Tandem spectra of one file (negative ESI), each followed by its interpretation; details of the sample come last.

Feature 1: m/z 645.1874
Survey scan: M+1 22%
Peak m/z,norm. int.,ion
381.0254,2,
435.2448,5,
453.1663,15,
471.3344,2,
481.0133,2,
513.1677,36,
567.1597,27,
585.1501,100,C29H27F2N2O7S- (loss of C3H5F)
603.1478,5,
613.2598,3,
Which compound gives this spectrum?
Formula C32H33F3N2O7S ([M-H]-), rings plus double bonds: 16. No structure assigned. Elutes at 1545 s. Energy setting: 35.

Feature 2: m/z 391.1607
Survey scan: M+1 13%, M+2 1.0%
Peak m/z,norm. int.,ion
161.0408,24,
165.1423,4,
179.0318,3,
183.1032,2,
345.1569,100,C16H25O8- (loss of CH2O2)
Best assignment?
Ion formula C17H27O10-; adduct and structure open. Confidence 0.96. Elutes at 1988 s. Energy setting: 35.

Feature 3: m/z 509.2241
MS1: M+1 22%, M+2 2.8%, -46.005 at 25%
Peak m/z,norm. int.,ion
463.2188,100,C21H35O11- (loss of CH2O2)
Which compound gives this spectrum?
Ion formula C22H37O13-; adduct and structure open. Confidence 0.90. Elutes at 2349 s. Energy setting: 35.

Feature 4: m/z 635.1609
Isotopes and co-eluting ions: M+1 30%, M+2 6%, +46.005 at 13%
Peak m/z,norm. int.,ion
284.0454,19,
299.0571,100,C16H11O6-
341.1677,4,
575.2745,6,
593.2193,13,
617.2382,4,
What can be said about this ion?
Ion formula C29H31O16-; adduct and structure open. Confidence 0.96. Elutes at 3195 s. Energy setting: 35.

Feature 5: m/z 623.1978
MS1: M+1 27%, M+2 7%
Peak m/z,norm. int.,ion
399.1396,18,
417.1171,16,
579.2091,100,C28H35O13- (loss of CO2)
605.1456,6,
Best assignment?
Ion formula C29H35O15-; adduct and structure open. Confidence 0.95. Elutes at 3245 s. Energy setting: 35.

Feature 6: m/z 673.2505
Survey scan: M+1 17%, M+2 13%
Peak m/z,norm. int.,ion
518.2814,3,
522.2878,8,
550.2639,100,
569.6675,6,
570.4370,2,
597.2288,4,
605.2792,3,
611.3732,2,
623.1990,3,
626.1981,2,
629.2722,10,
641.2224,20,C33H36F2N2O7P- (loss of CH4O)
655.2404,22,C34H38F2N2O7P- (loss of H2O)
Which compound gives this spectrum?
Ion C34H40F2N2O8P-; neutral C34H41F2N2O8P, RDBE 15; structure open. Elutes at 3769 s. Energy setting: 35.

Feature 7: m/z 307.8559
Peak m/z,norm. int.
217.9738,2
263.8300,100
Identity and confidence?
Ion formula C7H4Br2NO3-; adduct and structure open. Confidence 0.92. Elutes at 6324 s. Energy setting: 35.

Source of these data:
Listed for the study as a whole: Petroselinum crispum, blank sample
Instrument: LTQ-FT (Thermo Fisher Scientific)
Sample metadata: tissue: shoot; treatment: greenhouse grown; cultivar: Paramount; organism: Petroselinum crispum
Title: LC-MS analysis of parsley
